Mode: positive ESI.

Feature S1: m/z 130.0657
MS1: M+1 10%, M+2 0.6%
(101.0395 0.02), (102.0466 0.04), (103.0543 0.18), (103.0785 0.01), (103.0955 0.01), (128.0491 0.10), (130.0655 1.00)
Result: Ion formula C9H8N+; adduct and structure open. Observed at 4.4 min. Collision energy 15.
Assigned peaks: m/z 101.0395 C8H5+; m/z 103.0543 C8H7+; m/z 130.0655 C9H8N+ (precursor)

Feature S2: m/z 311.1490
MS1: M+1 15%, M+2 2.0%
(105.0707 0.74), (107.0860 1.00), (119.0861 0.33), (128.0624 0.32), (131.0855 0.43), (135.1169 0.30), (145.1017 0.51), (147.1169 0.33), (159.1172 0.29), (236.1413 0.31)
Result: C16H23O6+; most likely C16H22O6 as [M+H]+. No structure assigned. Observed at 4.5 min. Collision energy 15.
Assigned peaks: m/z 105.0707 C8H9+; m/z 107.0860 C8H11+; m/z 119.0861 C9H11+; m/z 131.0855 C10H11+; m/z 135.1169 C10H15+; m/z 145.1017 C11H13+; m/z 147.1169 C11H15+; m/z 159.1172 C12H15+

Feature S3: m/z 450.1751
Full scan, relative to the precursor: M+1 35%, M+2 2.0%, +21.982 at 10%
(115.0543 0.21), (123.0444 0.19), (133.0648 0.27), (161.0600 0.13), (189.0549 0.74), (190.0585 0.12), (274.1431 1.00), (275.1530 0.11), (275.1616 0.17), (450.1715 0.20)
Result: C22H28NO9+; most likely C22H27NO9 as [M+H]+. No structure assigned. Observed at 5.3 min. Collision energy 15.
Structure candidates for C22H27NO9 [M+H]+, most likely first: O=C(O)C1OC(Oc2cc(C=CC=CC(=O)N3CCCCC3)ccc2O)C(O)C(O)C1O: 0.17; O=C(O)C1OC(Oc2ccc(C=CC=CC(=O)N3CCCCC3)cc2O)C(O)C(O)C1O (in silico): 0.06; something else: 0.77
Assigned peaks: m/z 115.0543 C9H7+; m/z 123.0444 C7H7O2+; m/z 133.0648 C9H9O+; m/z 161.0600 C10H9O2+; m/z 189.0549 C11H9O3+; m/z 274.1431 C16H20NO3+; m/z 450.1715 C22H28NO9+ (precursor)

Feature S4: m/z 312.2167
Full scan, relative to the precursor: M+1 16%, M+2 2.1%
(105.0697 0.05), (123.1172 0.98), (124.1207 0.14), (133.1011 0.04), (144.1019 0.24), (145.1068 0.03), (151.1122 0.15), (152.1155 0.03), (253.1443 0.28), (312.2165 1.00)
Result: Ion formula C17H30NO4+; adduct and structure open. Observed at 6.2 min. Collision energy 15.
Structure candidates for C17H29NO4 [M+H]+, most likely first: CC(C)=CCCC(C)=CC(=O)OC(CC(=O)[O-])C[N+](C)(C)C: 0.23; something else: 0.77
Assigned peaks: m/z 105.0697 C8H9+; m/z 123.1172 C9H15+; m/z 133.1011 C10H13+; m/z 144.1019 C7H14NO2+; m/z 151.1122 C10H15O+; m/z 253.1443 C14H21O4+; m/z 312.2165 C17H30NO4+ (precursor)

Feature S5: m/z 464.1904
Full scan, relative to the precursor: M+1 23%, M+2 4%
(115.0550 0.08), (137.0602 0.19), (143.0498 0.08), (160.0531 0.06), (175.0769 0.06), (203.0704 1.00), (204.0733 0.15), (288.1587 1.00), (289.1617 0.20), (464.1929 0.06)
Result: C23H30NO9+; most likely C23H29NO9 as [M+H]+. No structure assigned. Class: Organooxygen compounds. Observed at 6.2 min. Collision energy 15.
Structure candidates for C23H29NO9 [M+H]+, most likely first: COc1cc(C=CC=CC(=O)N2CCCCC2)ccc1OC1OC(C(=O)O)C(O)C(O)C1O (in silico): 0.21; COc1ccc(C=CC=CC(=O)N2CCCCC2)cc1OC1OC(C(=O)O)C(O)C(O)C1O (in silico): 0.03; something else: 0.76
Assigned peaks: m/z 115.0550 C9H7+; m/z 137.0602 C8H9O2+; m/z 143.0498 C10H7O+; m/z 175.0769 C11H11O2+; m/z 203.0704 C12H11O3+; m/z 288.1587 C17H22NO3+; m/z 464.1929 C23H30NO9+ (precursor)

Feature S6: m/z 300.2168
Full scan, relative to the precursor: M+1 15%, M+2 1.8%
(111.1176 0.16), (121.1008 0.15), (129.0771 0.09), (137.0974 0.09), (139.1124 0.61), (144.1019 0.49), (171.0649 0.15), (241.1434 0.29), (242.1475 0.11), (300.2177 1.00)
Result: Ion formula C16H30NO4+; adduct and structure open. Class: Fatty Acyls. Observed at 6.3 min. Collision energy 15.
Assigned peaks: m/z 111.1176 C8H15+; m/z 121.1008 C9H13+; m/z 137.0974 C9H13O+; m/z 139.1124 C9H15O+; m/z 144.1019 C7H14NO2+; m/z 171.0649 C8H11O4+; m/z 241.1434 C13H21O4+; m/z 300.2177 C16H30NO4+ (precursor)

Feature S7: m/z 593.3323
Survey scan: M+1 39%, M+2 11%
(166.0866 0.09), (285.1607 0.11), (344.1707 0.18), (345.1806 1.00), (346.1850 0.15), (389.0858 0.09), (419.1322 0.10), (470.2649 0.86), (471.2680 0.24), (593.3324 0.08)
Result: C33H45N4O6+; most likely C33H44N4O6 as [M+H]+. No structure assigned. Class: Tetrapyrroles and derivatives. Observed at 6.3 min. Collision energy 15.
Structure candidates for C33H44N4O6 [M+H]+, most likely first: Urobilinogen, CCC1=C(C)C(Cc2[nH]c(Cc3[nH]c(CC4NC(=O)C(C)=C4CC)c(C)c3CCC(=O)O)c(CCC(=O)O)c2C)NC1=O: 0.49; CCC1=C(C)C(Cc2[nH]c(Cc3[nH]c(CC4NC(=O)C(CC)=C4C)c(C)c3CCC(=O)O)c(CCC(=O)O)c2C)NC1=O: 0.03; CCC=C(C)C(Cc1[nH]c(C=C2N=C(CC3NC(=O)C(C)=C3CC)C(C)=C2CCC(=O)O)c(CCC(=O)O)c1C)NC=O: 0.03; something else: 0.45
Assigned peaks: m/z 166.0866 C9H12NO2+; m/z 285.1607 C17H21N2O2+; m/z 345.1806 C19H25N2O4+; m/z 470.2649 C26H36N3O5+; m/z 593.3324 C33H45N4O6+ (precursor)

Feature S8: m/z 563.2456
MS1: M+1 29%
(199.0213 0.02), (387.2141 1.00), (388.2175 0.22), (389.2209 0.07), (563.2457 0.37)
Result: C27H40NaO11+; most likely C27H40O11 as [M+Na]+. No structure assigned. Observed at 6.4 min. Collision energy 15.
Structure candidates for C27H40O11 [M+Na]+, most likely first: Tetrahydroaldosterone-3-glucuronide, CC12CCC(OC3OC(C(=O)O)C(O)C(O)C3O)CC1CCC1C2C2CC3(C(O)O2)C(C(=O)CO)CCC13: 0.16; CC12CCC(O)CC1CCC1C2C(=O)CC2(C)C1CCC2(O)C(=O)COC1OC(C(=O)O)C(O)C(O)C1O: 0.12; something else: 0.72
Assigned peaks: m/z 387.2141 C21H32NaO5+; m/z 563.2457 C27H40NaO11+ (precursor)

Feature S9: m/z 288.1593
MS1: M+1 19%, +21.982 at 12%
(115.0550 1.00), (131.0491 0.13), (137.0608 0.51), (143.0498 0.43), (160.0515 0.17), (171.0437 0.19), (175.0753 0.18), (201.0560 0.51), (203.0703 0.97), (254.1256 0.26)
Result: Ion formula C17H22NO3+; adduct and structure open. Observed at 6.4 min. Collision energy 15.
Assigned peaks: m/z 115.0550 C9H7+; m/z 131.0491 C9H7O+; m/z 137.0608 C8H9O2+; m/z 143.0498 C10H7O+; m/z 171.0437 C11H7O2+; m/z 175.0753 C11H11O2+; m/z 201.0560 C12H9O3+; m/z 203.0703 C12H11O3+

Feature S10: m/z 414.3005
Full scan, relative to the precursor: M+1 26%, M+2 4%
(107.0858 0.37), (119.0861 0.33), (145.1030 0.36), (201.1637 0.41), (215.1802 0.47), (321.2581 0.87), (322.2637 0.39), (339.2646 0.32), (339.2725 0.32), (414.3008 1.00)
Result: Ion formula C26H40NO3+; adduct and structure open. Class: Steroids and steroid derivatives. Observed at 7.2 min. Collision energy 15.
Assigned peaks: m/z 107.0858 C8H11+; m/z 119.0861 C9H11+; m/z 201.1637 C15H21+; m/z 215.1802 C16H23+; m/z 321.2581 C24H33+; m/z 414.3008 C26H40NO3+ (precursor)

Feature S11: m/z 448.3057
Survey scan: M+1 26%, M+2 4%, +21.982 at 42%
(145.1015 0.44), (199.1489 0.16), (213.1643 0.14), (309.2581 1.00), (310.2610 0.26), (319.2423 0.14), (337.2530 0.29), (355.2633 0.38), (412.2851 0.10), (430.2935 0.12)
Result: C26H42NO5+; most likely C26H41NO5 as [M+H]+. No structure assigned. Class: Steroids and steroid derivatives. Observed at 7.3 min. Collision energy 15.
Structure candidates for C26H41NO5 [M+H]+, most likely first: CC(CCC(=O)NCC(=O)O)C1CCC2C3CCC4CC(O)CCC4(C)C3CC(=O)C12C (in silico): 0.12; something else: 0.88
Assigned peaks: m/z 145.1015 C11H13+; m/z 199.1489 C15H19+; m/z 213.1643 C16H21+; m/z 309.2581 C23H33+; m/z 319.2423 C24H31+; m/z 337.2530 C24H33O+; m/z 355.2633 C24H35O2+; m/z 412.2851 C26H38NO3+; m/z 430.2935 C26H40NO4+

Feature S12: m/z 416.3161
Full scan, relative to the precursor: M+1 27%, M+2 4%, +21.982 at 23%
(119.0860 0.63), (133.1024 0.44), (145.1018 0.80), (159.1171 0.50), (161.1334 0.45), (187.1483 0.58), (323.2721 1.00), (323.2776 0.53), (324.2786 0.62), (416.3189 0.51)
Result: Ion formula C26H42NO3+; adduct and structure open. Class: Steroids and steroid derivatives. Observed at 7.5 min. Collision energy 15.
Assigned peaks: m/z 119.0860 C9H11+; m/z 133.1024 C10H13+; m/z 145.1018 C11H13+; m/z 159.1171 C12H15+; m/z 161.1334 C12H17+; m/z 187.1483 C14H19+; m/z 323.2721 C24H35+; m/z 416.3189 C26H42NO3+ (precursor)

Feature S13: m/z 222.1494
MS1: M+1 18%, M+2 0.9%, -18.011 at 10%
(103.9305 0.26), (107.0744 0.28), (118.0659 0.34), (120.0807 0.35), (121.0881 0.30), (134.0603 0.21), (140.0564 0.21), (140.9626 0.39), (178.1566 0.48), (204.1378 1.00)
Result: Ion formula C13H20NO2+; adduct and structure open. Observed at 7.8 min. Collision energy 15.
Assigned peaks: m/z 118.0659 C8H8N+; m/z 120.0807 C8H10N+; m/z 134.0603 C8H8NO+; m/z 204.1378 C13H18NO+

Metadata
Acquired on: Waters SYNAPT G2-S
